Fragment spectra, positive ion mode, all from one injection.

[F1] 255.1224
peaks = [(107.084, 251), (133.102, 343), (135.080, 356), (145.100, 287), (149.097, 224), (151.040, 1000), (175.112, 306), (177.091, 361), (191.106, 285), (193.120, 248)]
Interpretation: Ion formula C13H19O5+; adduct and structure open. Retention time: 174 s.
Peaks: 135.080: C9H11O+; 149.097: C10H13O+; 151.040: C8H7O3+; 175.112: C12H15O+ (loss of CH4O4); 177.091: C11H13O2+ (loss of C2H6O3); 191.106: C12H15O2+ (loss of CH2O2 + H2O)

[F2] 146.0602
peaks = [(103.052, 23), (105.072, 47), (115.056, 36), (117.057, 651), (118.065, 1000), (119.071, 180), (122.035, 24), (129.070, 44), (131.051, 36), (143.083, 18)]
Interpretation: Ion formula C9H8NO+; adduct and structure open. Retention time: 185 s.
Peaks: 117.057: C8H7N+•; 118.065: C8H8N+ (loss of CO)

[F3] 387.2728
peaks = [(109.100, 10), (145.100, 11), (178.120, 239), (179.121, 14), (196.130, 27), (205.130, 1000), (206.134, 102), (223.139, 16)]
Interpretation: Ion formula C20H36N4NaO2+; adduct and structure open. Retention time: 209 s.
Peaks: 178.120: C9H17NNaO+; 205.130: C10H18N2NaO+

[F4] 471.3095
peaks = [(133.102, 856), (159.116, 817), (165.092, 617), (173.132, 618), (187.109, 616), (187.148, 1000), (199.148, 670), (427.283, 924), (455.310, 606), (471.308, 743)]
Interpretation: Ion formula C29H43O5+; adduct and structure open. Retention time: 268 s.
Peaks: 159.116: C12H15+; 165.092: C10H13O2+; 173.132: C13H17+; 187.148: C14H19+; 199.148: C15H19+; 427.283: C27H39O4+ (loss of C2H4O); 471.308: precursor

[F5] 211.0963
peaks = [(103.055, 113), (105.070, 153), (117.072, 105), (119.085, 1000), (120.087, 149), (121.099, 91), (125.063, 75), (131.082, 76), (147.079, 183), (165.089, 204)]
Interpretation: Ion formula C11H15O4+; adduct and structure open. Retention time: 183 s.
Peaks: 105.070: C8H9+; 119.085: C9H11+ (loss of C2H4O4)

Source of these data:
Sample origin: Atta texana
Acquired on: maXis
Sample metadata: setting: fungus garden layer D; extract: dichloromethane-methanol (2:1); material: fungus garden; method: C18 reversed phase LC, maXis Q-TOF, ESI positive
Project: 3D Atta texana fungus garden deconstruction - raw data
